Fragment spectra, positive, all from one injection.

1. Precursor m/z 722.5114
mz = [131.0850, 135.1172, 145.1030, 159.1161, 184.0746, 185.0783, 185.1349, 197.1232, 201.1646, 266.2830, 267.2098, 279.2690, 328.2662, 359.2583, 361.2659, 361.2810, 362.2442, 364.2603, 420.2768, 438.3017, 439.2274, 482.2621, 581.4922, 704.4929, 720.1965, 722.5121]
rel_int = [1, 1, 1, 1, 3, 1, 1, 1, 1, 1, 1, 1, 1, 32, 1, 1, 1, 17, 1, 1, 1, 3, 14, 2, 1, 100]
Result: The ion is C41H73NO7P+. Likely class: Glycerophospholipids. Retention 6.4 min.
Peak assignments: 184.0746 C5H15NO4P+; 279.2690 C19H35O+; 359.2583 C23H35O3+; 364.2603 C18H39NO4P+; 438.3017 C21H45NO6P+; 722.5121 precursor

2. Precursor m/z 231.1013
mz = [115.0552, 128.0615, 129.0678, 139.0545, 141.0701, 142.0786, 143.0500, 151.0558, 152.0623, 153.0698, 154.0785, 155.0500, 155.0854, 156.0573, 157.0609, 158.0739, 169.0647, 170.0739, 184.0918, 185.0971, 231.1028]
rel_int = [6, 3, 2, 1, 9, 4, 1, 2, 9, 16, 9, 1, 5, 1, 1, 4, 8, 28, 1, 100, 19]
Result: Ion C14H15O3+, likely [M+H]+ of C14H14O3; structure open. Likely class: Naphthalenes. Retention 0.4 min.
Peak assignments: 115.0552 C9H7+; 141.0701 C11H9+ loss of C3H6O3; 153.0698 C12H9+ loss of C2H6O3; 155.0854 C12H11+ loss of C2H4O3; 169.0647 C12H9O+ loss of C2H6O2; 170.0739 C12H10O+•; 185.0971 C13H13O+ loss of CH2O2; 231.1028 precursor

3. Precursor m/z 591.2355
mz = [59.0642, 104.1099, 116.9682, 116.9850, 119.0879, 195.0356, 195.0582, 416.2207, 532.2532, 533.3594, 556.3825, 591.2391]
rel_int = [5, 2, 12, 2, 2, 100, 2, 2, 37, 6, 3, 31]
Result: C33H36FN2O5S+ fits the precursor and fragments; [M+H]+ of C33H35FN2O5S. Structure not assigned. Retention 1.3 min.
Peak assignments: 116.9682 C3FNOS+•; 532.2532 C32H35FNO5+ loss of CHNS; 591.2391 precursor

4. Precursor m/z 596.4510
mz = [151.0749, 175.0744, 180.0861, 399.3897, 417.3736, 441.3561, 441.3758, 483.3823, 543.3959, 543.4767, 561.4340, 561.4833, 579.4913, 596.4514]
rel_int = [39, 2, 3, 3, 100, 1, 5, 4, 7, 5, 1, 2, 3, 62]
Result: Ion C34H62NO7+, likely [M+NH4]+ of C34H58O7; structure open. Likely class: Prenol lipids. Retention 4.8 min.
Ranked candidates for C34H58O7 [M+NH4]+: Cc1c(OC2OC(CO)C(O)C(O)C2O)cc2c(c1C)OC(C)(CCCC(C)CCCC(C)CCCC(C)C)CC2 (in silico) 0.08; Cc1c(C)c2c(c(C3OC(CO)C(O)C(O)C3O)c1O)CCC(C)(CCCC(C)CCCC(C)CCCC(C)C)O2 0.05; not listed 0.87
Peak assignments: 151.0749 C9H11O2+; 417.3736 C28H49O2+; 596.4514 precursor

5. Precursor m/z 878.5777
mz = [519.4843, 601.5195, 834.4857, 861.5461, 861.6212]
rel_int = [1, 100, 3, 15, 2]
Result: PI 36:3, C45H81O13P, [M+NH4]+; phosphatidylinositol by its class-specific fragments. Retention 5.5 min.
Peak assignments: 601.5195 C39H69O4+; 861.5461 C45H82O13P+ loss of NH3

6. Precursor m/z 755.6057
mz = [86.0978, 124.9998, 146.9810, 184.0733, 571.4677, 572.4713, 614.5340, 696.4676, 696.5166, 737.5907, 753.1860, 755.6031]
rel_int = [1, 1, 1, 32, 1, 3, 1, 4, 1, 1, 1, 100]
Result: Lipid SM 38:3;O2 (C43H83N2O6P, [M+H]+); chains and positions are not fixed. Retention 6.2 min.
Peak assignments: 184.0733 C5H15NO4P+; 755.6031 precursor

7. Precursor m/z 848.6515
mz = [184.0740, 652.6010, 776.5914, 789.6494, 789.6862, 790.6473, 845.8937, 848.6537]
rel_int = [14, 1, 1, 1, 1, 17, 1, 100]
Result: [M+H]+ of PC O-42:6, C50H90NO7P (rule-based lipid annotation). Retention 7.8 min.
Peak assignments: 184.0740 C5H15NO4P+; 790.6473 C48H89NO5P+ loss of C2H2O2; 848.6537 precursor

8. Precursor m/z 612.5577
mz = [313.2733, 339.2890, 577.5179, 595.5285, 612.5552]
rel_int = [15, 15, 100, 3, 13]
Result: Ion C37H74NO5+, likely [M+NH4]+ of C37H70O5; structure open. Likely class: Glycerolipids. Retention 8.1 min.
Peak assignments: 313.2733 C19H37O3+; 339.2890 C21H39O3+; 577.5179 C37H69O4+ loss of H2O + NH3; 612.5552 precursor

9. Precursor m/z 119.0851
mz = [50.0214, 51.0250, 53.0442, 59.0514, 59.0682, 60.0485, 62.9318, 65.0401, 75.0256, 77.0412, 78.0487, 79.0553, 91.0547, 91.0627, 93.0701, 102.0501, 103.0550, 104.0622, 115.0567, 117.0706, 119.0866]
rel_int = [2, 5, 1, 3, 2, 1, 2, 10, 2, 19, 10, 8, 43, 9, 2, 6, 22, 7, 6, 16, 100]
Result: The ion is C9H11+. Likely class: Benzene and substituted derivatives. Retention 0.7 min.
Peak assignments: 79.0553 C6H7+ loss of C3H4; 91.0547 C7H7+ loss of C2H4; 103.0550 C8H7+ loss of CH4; 104.0622 C8H8+•; 119.0866 precursor

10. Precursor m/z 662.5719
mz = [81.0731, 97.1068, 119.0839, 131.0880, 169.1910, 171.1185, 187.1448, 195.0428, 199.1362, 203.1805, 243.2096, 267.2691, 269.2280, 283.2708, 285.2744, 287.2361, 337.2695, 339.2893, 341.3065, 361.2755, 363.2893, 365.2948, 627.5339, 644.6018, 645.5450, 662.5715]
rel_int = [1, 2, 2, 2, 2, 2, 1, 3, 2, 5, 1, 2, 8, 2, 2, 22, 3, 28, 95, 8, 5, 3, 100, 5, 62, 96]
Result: Lipid: DG 38:4 (C41H72O5, [M+NH4]+). Retention 8.1 min.
Peak assignments: 203.1805 C15H23+; 269.2280 C20H29+; 287.2361 C20H31O+; 339.2893 C21H39O3+; 341.3065 C21H41O3+; 361.2755 C23H37O3+; 363.2893 C23H39O3+; 627.5339 C41H71O4+ loss of H2O + NH3; 645.5450 C41H73O5+ loss of NH3; 662.5715 precursor

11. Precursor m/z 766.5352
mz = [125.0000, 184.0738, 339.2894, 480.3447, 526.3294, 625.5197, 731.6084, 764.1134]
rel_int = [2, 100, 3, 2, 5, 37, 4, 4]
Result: The ion is C43H77NO8P+. Likely class: Glycerophospholipids. Retention 6.6 min.
Peak assignments: 184.0738 C5H15NO4P+; 526.3294 C28H49NO6P+; 625.5197 C41H69O4+

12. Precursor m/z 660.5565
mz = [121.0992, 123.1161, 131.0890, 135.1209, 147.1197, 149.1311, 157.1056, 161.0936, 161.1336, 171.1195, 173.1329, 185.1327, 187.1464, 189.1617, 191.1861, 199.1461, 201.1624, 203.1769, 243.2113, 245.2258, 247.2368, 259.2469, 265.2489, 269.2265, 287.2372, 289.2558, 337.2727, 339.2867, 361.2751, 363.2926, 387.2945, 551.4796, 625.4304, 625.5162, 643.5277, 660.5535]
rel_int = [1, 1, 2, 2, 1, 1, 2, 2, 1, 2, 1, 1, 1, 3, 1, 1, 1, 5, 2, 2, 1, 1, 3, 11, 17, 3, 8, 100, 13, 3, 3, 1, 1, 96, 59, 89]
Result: The ion is C39H75NNaO5+. Another ion of the same compound would help confirm this. Retention 7.7 min.
Peak assignments: 269.2265 C20H29+; 287.2372 C20H31O+; 339.2867 C19H40NaO3+; 361.2751 C23H37O3+; 643.5277 C39H72NaO5+ loss of NH3; 660.5535 precursor

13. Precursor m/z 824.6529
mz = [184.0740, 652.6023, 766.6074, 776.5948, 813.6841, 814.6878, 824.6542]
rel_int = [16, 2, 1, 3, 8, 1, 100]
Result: Lipid: PC O-40:4 (C48H90NO7P, [M+H]+). Only the total of carbons and double bonds is known. Retention 7.8 min.
Peak assignments: 184.0740 C5H15NO4P+; 652.6023 C44H78NO2+; 776.5948 C46H83NO6P+ loss of C2H8O; 824.6542 precursor

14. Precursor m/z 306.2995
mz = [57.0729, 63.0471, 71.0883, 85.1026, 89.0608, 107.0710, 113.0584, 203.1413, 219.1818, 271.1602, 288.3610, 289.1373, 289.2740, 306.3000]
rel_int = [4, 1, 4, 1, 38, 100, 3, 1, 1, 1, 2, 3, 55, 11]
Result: Ion C17H40NO3+, likely [M+NH4]+ of C17H36O3; structure open. Likely class: Organooxygen compounds. Retention 2.4 min.
Ranked candidates for C17H36O3 [M+NH4]+: 2-(2-tridecoxyethoxy)ethanol, CCCCCCCCCCCCCOCCOCCO 0.44; 2-[2-(11-methyldodecoxy)ethoxy]ethanol, CC(C)CCCCCCCCCCOCCOCCO 0.03; not listed 0.53
Peak assignments: 107.0710 C4H11O3+; 289.2740 C17H37O3+ loss of NH3; 306.3000 precursor

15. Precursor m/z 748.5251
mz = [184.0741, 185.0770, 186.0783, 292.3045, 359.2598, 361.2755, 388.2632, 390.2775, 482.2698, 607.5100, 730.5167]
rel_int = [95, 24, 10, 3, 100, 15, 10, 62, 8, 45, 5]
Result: The ion is C43H75NO7P+. Likely class: Glycerophospholipids. Retention 6.5 min.
Peak assignments: 184.0741 C5H15NO4P+; 359.2598 C23H35O3+; 361.2755 C23H37O3+; 390.2775 C20H41NO4P+; 482.2698 C25H41NO6P+; 607.5100 C41H67O3+; 730.5167 C43H73NO6P+ loss of H2O

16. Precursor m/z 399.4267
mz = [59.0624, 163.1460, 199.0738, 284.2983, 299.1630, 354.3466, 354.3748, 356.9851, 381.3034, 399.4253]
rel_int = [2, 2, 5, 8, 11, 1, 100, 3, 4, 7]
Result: Unassigned. Retention 5.1 min.

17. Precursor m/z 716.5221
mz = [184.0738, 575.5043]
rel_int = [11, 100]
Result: The ion is C39H75NO8P+. Likely class: Glycerophospholipids. Retention 6.5 min.
Peak assignments: 184.0738 C5H15NO4P+; 575.5043 C37H67O4+

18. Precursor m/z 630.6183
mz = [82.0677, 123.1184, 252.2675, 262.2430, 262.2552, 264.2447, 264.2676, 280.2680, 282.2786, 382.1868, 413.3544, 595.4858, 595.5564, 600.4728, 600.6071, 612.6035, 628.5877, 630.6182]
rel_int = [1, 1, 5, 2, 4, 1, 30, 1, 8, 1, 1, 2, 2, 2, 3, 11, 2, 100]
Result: The ion is best explained as C42H80NO2+. Retention 8.6 min.
Peak assignments: 262.2552 C18H32N+; 264.2676 C18H34N+; 282.2786 C18H36NO+; 600.6071 C41H78NO+ loss of CH2O; 630.6182 precursor

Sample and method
Sample origin: Homo sapiens
Study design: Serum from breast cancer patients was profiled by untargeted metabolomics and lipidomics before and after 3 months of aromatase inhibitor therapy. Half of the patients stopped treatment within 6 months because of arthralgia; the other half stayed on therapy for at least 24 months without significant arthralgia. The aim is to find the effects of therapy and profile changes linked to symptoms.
Method: positive mode
Material: serum
Treatment: aromatase inhibitor therapy
Time: 3 months
Clinical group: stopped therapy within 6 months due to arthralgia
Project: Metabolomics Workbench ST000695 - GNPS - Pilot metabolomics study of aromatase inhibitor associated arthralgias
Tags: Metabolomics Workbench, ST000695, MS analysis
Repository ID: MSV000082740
